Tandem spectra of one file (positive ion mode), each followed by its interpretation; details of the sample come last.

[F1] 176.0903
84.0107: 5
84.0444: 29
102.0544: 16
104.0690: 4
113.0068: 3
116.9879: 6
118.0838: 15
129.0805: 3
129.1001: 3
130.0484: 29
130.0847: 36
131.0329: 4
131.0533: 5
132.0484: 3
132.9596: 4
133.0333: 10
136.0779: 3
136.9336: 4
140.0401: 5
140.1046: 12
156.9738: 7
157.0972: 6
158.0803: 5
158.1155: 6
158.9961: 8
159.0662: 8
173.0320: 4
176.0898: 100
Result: C7H14NO4+; most likely C7H13NO4 as [M+H]+. No structure assigned. Class: Carboxylic acids and derivatives. tR 31 s.
Peak assignments: m/z 176.0898 precursor | m/z 158.0803 C7H12NO3+ loss of H2O | m/z 131.0329 C5H7O4+ loss of C2H7N | m/z 130.0847 C6H12NO2+ loss of CH2O2 | m/z 130.0484 C5H8NO3+ loss of C2H6O | m/z 118.0838 C5H12NO2+ loss of C2H2O2 | m/z 104.0690 C4H10NO2+ loss of C3H4O2 | m/z 102.0544 C4H8NO2+ loss of C3H6O2 | m/z 84.0444 C4H6NO+ loss of C3H8O3
Possible structures for C7H13NO4 [M+H]+ (probability): Poly(gamma-ethyl L-glutamate), CCOC(=O)CCC(N)C(=O)O, p=0.48 | dimethyl 2-aminopentanedioate, COC(=O)CCC(N)C(=O)OC, p=0.05 | none of these, p=0.47

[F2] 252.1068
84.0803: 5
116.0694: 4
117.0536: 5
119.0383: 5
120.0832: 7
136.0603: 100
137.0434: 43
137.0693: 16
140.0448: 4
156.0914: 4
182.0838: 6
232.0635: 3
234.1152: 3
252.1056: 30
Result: C10H14N5O3+; most likely C10H13N5O3 as [M+H]+. No structure assigned. Class: Imidazopyrimidines. tR 61 s.
Peak assignments: m/z 252.1056 precursor | m/z 140.0448 C5H6N3O2+ | m/z 137.0693 C7H9N2O+ | m/z 137.0434 C5H5N4O+ | m/z 136.0603 C5H6N5+ | m/z 117.0536 C5H9O3+ | m/z 84.0803 C5H10N+
Possible structures for C10H13N5O3 [M+H]+ (probability): cordycepin, Nc1ncnc2c1ncn2C1OC(CO)CC1O, p=0.10 | Oxetanocin A, Nc1ncnc2c1ncn2C1OC(CO)C1CO, p=0.07 | 5'-deoxyadenosine, CC1OC(n2cnc3c(N)ncnc32)C(O)C1O, p=0.05 | none of these, p=0.78

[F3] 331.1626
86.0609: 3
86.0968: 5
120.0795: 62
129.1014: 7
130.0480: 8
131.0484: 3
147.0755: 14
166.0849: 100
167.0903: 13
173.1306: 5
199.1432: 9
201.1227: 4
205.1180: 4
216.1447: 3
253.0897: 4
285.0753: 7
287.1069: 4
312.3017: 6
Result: Composition C18H23N2O4+; not identified further. tR 68 s.
Peak assignments: m/z 199.1432 C10H19N2O2+ | m/z 173.1306 C13H17+ | m/z 166.0849 C9H12NO2+ | m/z 147.0755 C5H11N2O3+ | m/z 130.0480 C5H8NO3+ | m/z 129.1014 C6H13N2O+ | m/z 120.0795 C8H10N+ | m/z 86.0968 C5H12N+

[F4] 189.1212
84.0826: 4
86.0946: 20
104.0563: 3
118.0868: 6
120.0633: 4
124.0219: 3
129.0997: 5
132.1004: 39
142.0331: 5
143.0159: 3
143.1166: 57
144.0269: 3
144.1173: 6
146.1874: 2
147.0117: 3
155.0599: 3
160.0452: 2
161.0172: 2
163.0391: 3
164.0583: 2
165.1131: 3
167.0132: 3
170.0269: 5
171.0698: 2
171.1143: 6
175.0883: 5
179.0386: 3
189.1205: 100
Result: C8H17N2O3+; most likely C8H16N2O3 as [M+H]+. No structure assigned. Class: Carboxylic acids and derivatives. tR 85 s.
Peak assignments: m/z 189.1205 precursor | m/z 143.1166 C7H15N2O+ loss of CH2O2 | m/z 132.1004 C6H14NO2+ loss of C2H3NO | m/z 129.0997 C6H13N2O+ loss of C2H4O2 | m/z 120.0633 C4H10NO3+ loss of C4H7N | m/z 118.0868 C5H12NO2+ loss of C3H5NO | m/z 86.0946 C5H12N+
Possible structures for C8H16N2O3 [M+H]+ (probability): Gly-Ile, CCC(C)C(NC(=O)CN)C(=O)O, p=0.17 | none of these, p=0.83

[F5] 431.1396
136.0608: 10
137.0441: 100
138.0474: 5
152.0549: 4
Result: C16H23N4O10+; most likely C16H22N4O10 as [M+H]+. No structure assigned. tR 89 s.
Peak assignments: m/z 136.0608 C4H10NO4+

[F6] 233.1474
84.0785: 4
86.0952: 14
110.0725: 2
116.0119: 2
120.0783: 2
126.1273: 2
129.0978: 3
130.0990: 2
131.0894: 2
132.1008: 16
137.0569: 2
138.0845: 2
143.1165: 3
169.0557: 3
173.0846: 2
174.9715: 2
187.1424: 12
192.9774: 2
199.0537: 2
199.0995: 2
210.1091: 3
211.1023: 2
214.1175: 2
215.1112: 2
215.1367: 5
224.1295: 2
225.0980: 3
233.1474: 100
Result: C10H21N2O4+; most likely C10H20N2O4 as [M+H]+. No structure assigned. Class: Carboxylic acids and derivatives. tR 97 s.
Peak assignments: m/z 233.1474 precursor | m/z 215.1367 C10H19N2O3+ loss of H2O | m/z 187.1424 C9H19N2O2+ loss of CH2O2 | m/z 143.1165 C7H15N2O+ loss of C3H6O3 | m/z 137.0569 C8H9O2+ loss of C2H12N2O2 | m/z 132.1008 C6H14NO2+ | m/z 126.1273 C8H16N+ | m/z 120.0783 C8H10N+ | m/z 86.0952 C5H12N+ | m/z 84.0785 C5H10N+
Possible structures for C10H20N2O4 [M+H]+ (probability): CCC(C)C(NC(=O)C(N)COC)C(=O)O, p=0.14 | CCC(C)C(NC(=O)C(CN)OC)C(=O)O, p=0.04 | none of these, p=0.82

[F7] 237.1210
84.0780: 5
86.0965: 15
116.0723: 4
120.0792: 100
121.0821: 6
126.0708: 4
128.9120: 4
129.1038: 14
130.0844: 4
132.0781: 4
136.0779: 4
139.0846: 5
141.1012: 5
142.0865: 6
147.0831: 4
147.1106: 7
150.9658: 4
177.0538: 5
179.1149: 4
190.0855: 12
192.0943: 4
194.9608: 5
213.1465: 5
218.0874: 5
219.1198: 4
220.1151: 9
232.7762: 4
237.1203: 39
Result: C12H17N2O3+; most likely C12H16N2O3 as [M+H]+. No structure assigned. Class: Carboxylic acids and derivatives. tR 103 s.
Peak assignments: m/z 237.1203 precursor | m/z 190.0855 C11H12NO2+ loss of CH5NO | m/z 179.1149 C10H15N2O+ loss of C2H2O2 | m/z 177.0538 C10H9O3+ loss of C2H8N2 | m/z 142.0865 C7H12NO2+ loss of C5H5NO | m/z 141.1012 C7H13N2O+ loss of C5H4O2 | m/z 139.0846 C7H11N2O+ loss of C5H6O2 | m/z 132.0781 C9H10N+ | m/z 120.0792 C8H10N+ | m/z 86.0965 C5H12N+

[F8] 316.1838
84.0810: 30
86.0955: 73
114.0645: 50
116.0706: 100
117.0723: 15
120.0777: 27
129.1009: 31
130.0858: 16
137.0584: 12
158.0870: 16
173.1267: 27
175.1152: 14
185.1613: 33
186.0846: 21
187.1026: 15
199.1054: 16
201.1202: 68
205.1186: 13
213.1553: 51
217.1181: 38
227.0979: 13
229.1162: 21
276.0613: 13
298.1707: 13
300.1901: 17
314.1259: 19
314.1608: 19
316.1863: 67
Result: C14H26N3O5+; most likely C14H25N3O5 as [M+H]+. No structure assigned. tR 104 s.
Peak assignments: m/z 316.1863 precursor | m/z 298.1707 C14H24N3O4+ loss of H2O | m/z 229.1162 C10H17N2O4+ loss of C4H9NO | m/z 217.1181 C9H17N2O4+ loss of C5H9NO | m/z 201.1202 C9H17N2O3+ | m/z 199.1054 C9H15N2O3+ | m/z 186.0846 C7H12N3O3+ | m/z 185.1613 C10H21N2O+ | m/z 173.1267 C8H17N2O2+ | m/z 137.0584 C8H9O2+ | m/z 130.0858 C6H12NO2+ | m/z 129.1009 C6H13N2O+ | m/z 116.0706 C5H10NO2+ | m/z 114.0645 C4H8N3O+ | m/z 86.0955 C5H12N+ | m/z 84.0810 C5H10N+

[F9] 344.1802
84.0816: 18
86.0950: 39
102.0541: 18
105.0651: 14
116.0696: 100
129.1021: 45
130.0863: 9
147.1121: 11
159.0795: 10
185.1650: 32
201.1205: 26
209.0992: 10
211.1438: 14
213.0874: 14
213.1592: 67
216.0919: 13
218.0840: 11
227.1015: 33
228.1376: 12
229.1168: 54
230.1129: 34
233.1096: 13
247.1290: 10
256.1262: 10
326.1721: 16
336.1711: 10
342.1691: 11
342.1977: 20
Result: Composition C15H26N3O6+; not identified further. tR 105 s.
Peak assignments: m/z 256.1262 C11H18N3O4+ loss of C4H8O2 | m/z 233.1096 C9H17N2O5+ | m/z 230.1129 C9H16N3O4+ | m/z 229.1168 C10H17N2O4+ | m/z 227.1015 C10H15N2O4+ | m/z 213.1592 C11H21N2O2+ | m/z 211.1438 C11H19N2O2+ | m/z 209.0992 C8H17O6+ | m/z 201.1205 C9H17N2O3+ | m/z 185.1650 C10H21N2O+ | m/z 159.0795 C11H11O+ | m/z 147.1121 C6H15N2O2+ | m/z 130.0863 C6H12NO2+ | m/z 129.1021 C6H13N2O+ | m/z 116.0696 C5H10NO2+ | m/z 105.0651 C3H9N2O2+ | m/z 102.0541 C4H8NO2+ | m/z 86.0950 C5H12N+ | m/z 84.0816 C5H10N+
Possible structures for C15H25N3O6 [M+H]+ (probability): Asp-Ile-Pro, CCC(C)C(NC(=O)C(N)CC(=O)O)C(=O)N1CCCC1C(=O)O, p=0.14 | Glu-Val-Pro, CC(C)C(NC(=O)C(N)CCC(=O)O)C(=O)N1CCCC1C(=O)O, p=0.10 | Asp-Leu-Pro, CC(C)CC(NC(=O)C(N)CC(=O)O)C(=O)N1CCCC1C(=O)O, p=0.10 | Leu-Asp-Pro, CC(C)CC(N)C(=O)NC(CC(=O)O)C(=O)N1CCCC1C(=O)O, p=0.08 | Ile-Asp-Pro, CCC(C)C(N)C(=O)NC(CC(=O)O)C(=O)N1CCCC1C(=O)O, p=0.06 | none of these, p=0.52

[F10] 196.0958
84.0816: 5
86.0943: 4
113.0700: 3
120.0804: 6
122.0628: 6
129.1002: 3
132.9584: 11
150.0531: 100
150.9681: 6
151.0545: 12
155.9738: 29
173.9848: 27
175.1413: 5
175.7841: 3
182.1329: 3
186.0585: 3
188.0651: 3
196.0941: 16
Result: Composition C10H14NO3+; not identified further. tR 106 s.
Peak assignments: m/z 196.0941 precursor | m/z 150.0531 C8H8NO2+ loss of C2H6O | m/z 120.0804 C8H10N+ loss of C2H4O3 | m/z 84.0816 C5H10N+

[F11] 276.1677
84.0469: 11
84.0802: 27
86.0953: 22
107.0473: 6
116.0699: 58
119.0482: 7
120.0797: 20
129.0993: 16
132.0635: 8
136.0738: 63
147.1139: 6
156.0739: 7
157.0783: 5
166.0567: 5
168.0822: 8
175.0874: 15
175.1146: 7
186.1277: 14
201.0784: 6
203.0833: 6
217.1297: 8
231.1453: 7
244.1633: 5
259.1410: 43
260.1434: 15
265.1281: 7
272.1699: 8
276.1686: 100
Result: Composition C15H22N3O2+; not identified further. Class: Carboxylic acids and derivatives. tR 110 s.
Peak assignments: m/z 276.1686 precursor | m/z 259.1410 C15H19N2O2+ loss of NH3 | m/z 231.1453 C14H19N2O+ loss of CH3NO | m/z 217.1297 C13H17N2O+ loss of C2H5NO | m/z 186.1277 C13H16N+ loss of C2H6N2O2 | m/z 156.0739 C6H10N3O2+ | m/z 147.1139 C11H15+ | m/z 136.0738 C8H10NO+ | m/z 120.0797 C8H10N+ | m/z 119.0482 C8H7O+ | m/z 116.0699 C5H10NO2+ | m/z 107.0473 C7H7O+ | m/z 86.0953 C5H12N+ | m/z 84.0802 C5H10N+
Possible structures for C15H21N3O2 [M+H]+ (probability): 3-(4-aminobutyl)-6-benzylpiperazine-2,5-dione, NCCCCC1NC(=O)C(Cc2ccccc2)NC1=O, p=0.22 | CC(C)C1(C)N=C(C(N)Cc2ccc(O)cc2)NC1=O, p=0.06 | none of these, p=0.72

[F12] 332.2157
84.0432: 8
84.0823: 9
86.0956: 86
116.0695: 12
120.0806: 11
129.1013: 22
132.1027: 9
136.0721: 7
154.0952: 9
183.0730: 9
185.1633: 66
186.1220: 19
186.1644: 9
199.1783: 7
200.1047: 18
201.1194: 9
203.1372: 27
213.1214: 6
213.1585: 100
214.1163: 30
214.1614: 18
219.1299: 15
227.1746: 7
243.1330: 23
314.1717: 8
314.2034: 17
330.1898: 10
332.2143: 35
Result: C15H30N3O5+; most likely C15H29N3O5 as [M+H]+. No structure assigned. tR 113 s.
Peak assignments: m/z 332.2143 precursor | m/z 314.2034 C15H28N3O4+ loss of H2O | m/z 243.1330 C11H19N2O4+ loss of C4H11NO | m/z 227.1746 C12H23N2O2+ | m/z 219.1299 C9H19N2O4+ | m/z 214.1163 C9H16N3O3+ | m/z 213.1585 C11H21N2O2+ | m/z 213.1214 C10H17N2O3+ | m/z 203.1372 C9H19N2O3+ | m/z 200.1047 C13H14NO+ | m/z 199.1783 C11H23N2O+ | m/z 186.1220 C8H16N3O2+ | m/z 185.1633 C10H21N2O+ | m/z 154.0952 C7H12N3O+ | m/z 129.1013 C6H13N2O+ | m/z 120.0806 C8H10N+ | m/z 116.0695 C5H10NO2+ | m/z 86.0956 C5H12N+ | m/z 84.0432 C4H6NO+
Possible structures for C15H29N3O5 [M+H]+ (probability): Ile-Val-Thr, CCC(C)C(N)C(=O)NC(C(=O)NC(C(=O)O)C(C)O)C(C)C, p=0.06 | Leu-Val-Thr, CC(C)CC(N)C(=O)NC(C(=O)NC(C(=O)O)C(C)O)C(C)C, p=0.06 | none of these, p=0.88

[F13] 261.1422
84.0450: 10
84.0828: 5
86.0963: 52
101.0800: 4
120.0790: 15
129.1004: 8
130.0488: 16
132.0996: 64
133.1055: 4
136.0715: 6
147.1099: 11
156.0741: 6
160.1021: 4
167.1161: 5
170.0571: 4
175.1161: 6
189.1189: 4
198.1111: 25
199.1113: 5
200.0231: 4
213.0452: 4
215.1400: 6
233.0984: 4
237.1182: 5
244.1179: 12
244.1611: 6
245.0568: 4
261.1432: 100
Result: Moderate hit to gamma-Glutamylleucine, CC(C)CC(N=C(O)CCC(N)C(=O)O)C(=O)O; C11H20N2O5 as [M+H]+. The formula is firmer than the structure. tR 116 s.
Peak assignments: m/z 261.1432 precursor | m/z 244.1179 C11H18NO5+ loss of NH3 | m/z 198.1111 C10H16NO3+ loss of CH5NO2 | m/z 132.0996 C6H14NO2+ | m/z 130.0488 C5H8NO3+ | m/z 86.0963 C5H12N+ | m/z 84.0450 C4H6NO+

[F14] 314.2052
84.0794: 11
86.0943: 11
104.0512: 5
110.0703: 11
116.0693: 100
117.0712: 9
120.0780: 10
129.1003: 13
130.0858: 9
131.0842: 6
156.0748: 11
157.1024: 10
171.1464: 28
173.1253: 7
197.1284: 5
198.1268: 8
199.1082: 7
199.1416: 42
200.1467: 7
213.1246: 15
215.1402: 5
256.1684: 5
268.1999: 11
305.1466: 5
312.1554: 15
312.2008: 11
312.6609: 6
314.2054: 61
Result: C15H28N3O4+; most likely C15H27N3O4 as [M+H]+. No structure assigned. tR 118 s.
Peak assignments: m/z 314.2054 precursor | m/z 268.1999 C14H26N3O2+ loss of CH2O2 | m/z 199.1416 C10H19N2O2+ | m/z 198.1268 C14H16N+ | m/z 197.1284 C10H17N2O2+ | m/z 173.1253 C8H17N2O2+ | m/z 171.1464 C9H19N2O+ | m/z 156.0748 C6H10N3O2+ | m/z 131.0842 C10H11+ | m/z 130.0858 C6H12NO2+ | m/z 129.1003 C6H13N2O+ | m/z 116.0693 C5H10NO2+ | m/z 110.0703 C5H8N3+ | m/z 86.0943 C5H12N+ | m/z 84.0794 C5H10N+

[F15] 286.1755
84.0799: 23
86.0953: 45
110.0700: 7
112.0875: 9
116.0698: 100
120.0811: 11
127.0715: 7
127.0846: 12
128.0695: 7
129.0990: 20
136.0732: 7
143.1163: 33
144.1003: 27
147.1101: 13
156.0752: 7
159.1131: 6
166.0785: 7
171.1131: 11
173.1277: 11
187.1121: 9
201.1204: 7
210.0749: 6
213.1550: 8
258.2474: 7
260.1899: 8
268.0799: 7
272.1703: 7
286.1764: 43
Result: C13H24N3O4+; most likely C13H23N3O4 as [M+H]+. No structure assigned. tR 126 s.
Peak assignments: m/z 286.1764 precursor | m/z 201.1204 C9H17N2O3+ loss of C4H7NO | m/z 173.1277 C8H17N2O2+ | m/z 171.1131 C8H15N2O2+ | m/z 159.1131 C7H15N2O2+ | m/z 156.0752 C6H10N3O2+ | m/z 147.1101 C6H15N2O2+ | m/z 144.1003 C7H14NO2+ | m/z 143.1163 C7H15N2O+ | m/z 136.0732 C8H10NO+ | m/z 128.0695 C6H10NO2+ | m/z 127.0846 C6H11N2O+ | m/z 120.0811 C8H10N+ | m/z 116.0698 C5H10NO2+ | m/z 110.0700 C5H8N3+ | m/z 86.0953 C5H12N+ | m/z 84.0799 C5H10N+
Possible structures for C13H23N3O4 [M+H]+ (probability): CC(C)CC(N)C(=O)NCC(=O)N1CCCC1C(=O)O, p=0.08 | Gly-Leu-Pro, CC(C)CC(NC(=O)CN)C(=O)N1CCCC1C(=O)O, p=0.05 | none of these, p=0.87

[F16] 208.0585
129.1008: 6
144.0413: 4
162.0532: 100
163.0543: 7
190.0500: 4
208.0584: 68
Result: C10H10NO4+; most likely C10H9NO4 as [M+H]+. No structure assigned. tR 127 s.
Peak assignments: m/z 208.0584 precursor | m/z 190.0500 C10H8NO3+ loss of H2O | m/z 162.0532 C9H8NO2+ loss of CH2O2
Possible structures for C10H9NO4 [M+H]+ (probability): 2-(6-hydroxy-2-oxo-1,3-dihydroindol-3-yl)acetic acid, O=C(O)CC1C(=O)Nc2cc(O)ccc21, p=0.08 | 2-(7-hydroxy-2-oxo-1,3-dihydroindol-3-yl)acetic acid, O=C(O)CC1C(=O)Nc2c(O)cccc21, p=0.07 | 2-(5-hydroxy-2-oxo-1,3-dihydroindol-3-yl)acetic acid, O=C(O)CC1C(=O)Nc2ccc(O)cc21 (in silico), p=0.05 | none of these, p=0.80

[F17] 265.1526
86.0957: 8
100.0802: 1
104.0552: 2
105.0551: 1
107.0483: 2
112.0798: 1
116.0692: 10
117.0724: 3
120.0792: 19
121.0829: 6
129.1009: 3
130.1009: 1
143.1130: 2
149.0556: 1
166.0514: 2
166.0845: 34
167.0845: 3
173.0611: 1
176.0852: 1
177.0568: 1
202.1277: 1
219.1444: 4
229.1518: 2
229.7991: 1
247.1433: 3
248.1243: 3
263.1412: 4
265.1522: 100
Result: C14H21N2O3+; most likely C14H20N2O3 as [M+H]+. No structure assigned. Class: Carboxylic acids and derivatives. tR 132 s.
Peak assignments: m/z 265.1522 precursor | m/z 248.1243 C14H18NO3+ loss of NH3 | m/z 247.1433 C14H19N2O2+ loss of H2O | m/z 167.0845 C13H11+ loss of CH10N2O3 | m/z 166.0845 C9H12NO2+ loss of C5H9NO | m/z 129.1009 C6H13N2O+ | m/z 120.0792 C8H10N+ | m/z 116.0692 C5H10NO2+ | m/z 107.0483 C7H7O+ | m/z 105.0551 C4H9O3+ | m/z 86.0957 C5H12N+
Possible structures for C14H20N2O3 [M+H]+ (probability): Valylphenylalanine, CC(C)C(N)C(=O)NC(Cc1ccccc1)C(=O)O, p=0.30 | none of these, p=0.70

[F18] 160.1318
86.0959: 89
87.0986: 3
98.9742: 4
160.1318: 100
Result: Composition C8H18NO2+; not identified further. tR 133 s.
Peak assignments: m/z 160.1318 precursor | m/z 86.0959 C5H12N+ loss of C3H6O2

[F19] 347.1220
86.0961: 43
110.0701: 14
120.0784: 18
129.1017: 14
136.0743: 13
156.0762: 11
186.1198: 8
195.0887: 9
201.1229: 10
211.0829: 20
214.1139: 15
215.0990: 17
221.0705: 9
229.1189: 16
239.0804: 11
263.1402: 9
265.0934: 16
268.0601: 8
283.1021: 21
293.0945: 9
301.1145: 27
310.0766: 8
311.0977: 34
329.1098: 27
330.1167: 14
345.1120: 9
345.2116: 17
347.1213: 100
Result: C17H19N2O6+; most likely C17H18N2O6 as [M+H]+. No structure assigned. tR 137 s.
Peak assignments: m/z 347.1213 precursor | m/z 329.1098 C17H17N2O5+ loss of H2O | m/z 311.0977 C17H15N2O4+ loss of 2 H2O | m/z 301.1145 C16H17N2O4+ loss of CH2O2 | m/z 268.0601 C15H10NO4+ loss of C2H9NO2 | m/z 265.0934 C16H13N2O2+ loss of CH6O4 | m/z 239.0804 C14H11N2O2+ | m/z 229.1189 C15H17O2+ | m/z 221.0705 C14H9N2O+ | m/z 215.0990 C9H15N2O4+ | m/z 211.0829 C13H11N2O+ | m/z 195.0887 C13H11N2+ | m/z 136.0743 C8H10NO+ | m/z 129.1017 C6H13N2O+ | m/z 120.0784 C8H10N+ | m/z 86.0961 C5H12N+
Possible structures for C17H18N2O6 [M+H]+ (probability): Nifedipine, COC(=O)C1=C(C)NC(C)=C(C(=O)OC)C1c1ccccc1[N+](=O)[O-], p=0.23 | none of these, p=0.77

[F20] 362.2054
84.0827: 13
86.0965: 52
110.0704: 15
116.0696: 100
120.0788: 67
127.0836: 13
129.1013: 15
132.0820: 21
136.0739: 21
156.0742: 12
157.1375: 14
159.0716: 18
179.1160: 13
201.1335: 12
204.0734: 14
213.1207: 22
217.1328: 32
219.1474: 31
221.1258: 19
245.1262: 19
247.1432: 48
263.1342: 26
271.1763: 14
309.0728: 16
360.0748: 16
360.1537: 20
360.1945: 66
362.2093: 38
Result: C19H28N3O4+; most likely C19H27N3O4 as [M+H]+. No structure assigned. Class: Carboxylic acids and derivatives. tR 152 s.
Peak assignments: m/z 271.1763 C17H23N2O+ loss of C2H5NO3 | m/z 263.1342 C14H19N2O3+ loss of C5H9NO | m/z 247.1432 C14H19N2O2+ | m/z 245.1262 C14H17N2O2+ | m/z 221.1258 C12H17N2O2+ | m/z 219.1474 C13H19N2O+ | m/z 217.1328 C13H17N2O+ | m/z 213.1207 C10H17N2O3+ | m/z 204.0734 C10H10N3O2+ | m/z 179.1160 C10H15N2O+ | m/z 156.0742 C6H10N3O2+ | m/z 136.0739 C8H10NO+ | m/z 129.1013 C6H13N2O+ | m/z 120.0788 C8H10N+ | m/z 116.0696 C5H10NO2+ | m/z 110.0704 C5H8N3+ | m/z 86.0965 C5H12N+
Possible structures for C19H27N3O4 [M+H]+ (probability): Phe-Val-Pro, CC(C)C(NC(=O)C(N)Cc1ccccc1)C(=O)N1CCCC1C(=O)O, p=0.10 | Val-Phe-Pro, CC(C)C(N)C(=O)NC(Cc1ccccc1)C(=O)N1CCCC1C(=O)O, p=0.05 | none of these, p=0.85

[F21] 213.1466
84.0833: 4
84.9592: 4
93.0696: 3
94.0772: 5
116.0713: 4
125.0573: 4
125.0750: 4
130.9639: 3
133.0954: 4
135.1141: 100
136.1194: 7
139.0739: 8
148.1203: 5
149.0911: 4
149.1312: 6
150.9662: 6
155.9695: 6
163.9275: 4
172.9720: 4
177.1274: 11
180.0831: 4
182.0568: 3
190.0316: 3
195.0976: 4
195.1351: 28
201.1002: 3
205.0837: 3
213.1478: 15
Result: C12H21O3+; most likely C12H20O3 as [M+H]+. No structure assigned. tR 158 s.
Peak assignments: m/z 213.1478 precursor | m/z 195.1351 C12H19O2+ loss of H2O | m/z 177.1274 C12H17O+ loss of 2 H2O | m/z 149.1312 C11H17+ loss of CH2O2 + H2O | m/z 139.0739 C8H11O2+ loss of C4H10O | m/z 135.1141 C10H15+ loss of C2H6O3
Possible structures for C12H20O3 [M+H]+ (probability): cucurbic acid, CCC=CCC1C(O)CCC1CC(=O)O, p=0.26 | none of these, p=0.74

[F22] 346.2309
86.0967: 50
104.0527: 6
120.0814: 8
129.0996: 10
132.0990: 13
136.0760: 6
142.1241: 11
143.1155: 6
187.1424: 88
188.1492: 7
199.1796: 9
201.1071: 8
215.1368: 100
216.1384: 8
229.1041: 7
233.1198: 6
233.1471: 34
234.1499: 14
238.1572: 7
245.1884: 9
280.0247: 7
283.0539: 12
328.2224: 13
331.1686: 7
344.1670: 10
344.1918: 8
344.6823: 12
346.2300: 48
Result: C16H32N3O5+; most likely C16H31N3O5 as [M+H]+. No structure assigned. Class: Polypeptides. tR 159 s.
Peak assignments: m/z 346.2300 precursor | m/z 328.2224 C16H30N3O4+ loss of H2O | m/z 233.1471 C10H21N2O4+ | m/z 229.1041 C11H17O5+ | m/z 215.1368 C10H19N2O3+ | m/z 199.1796 C11H23N2O+ | m/z 187.1424 C9H19N2O2+ | m/z 143.1155 C7H15N2O+ | m/z 136.0760 C8H10NO+ | m/z 129.0996 C6H13N2O+ | m/z 120.0814 C8H10N+ | m/z 86.0967 C5H12N+

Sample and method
Organism or sample type: Mus musculus
MS platform: maXis
Preparation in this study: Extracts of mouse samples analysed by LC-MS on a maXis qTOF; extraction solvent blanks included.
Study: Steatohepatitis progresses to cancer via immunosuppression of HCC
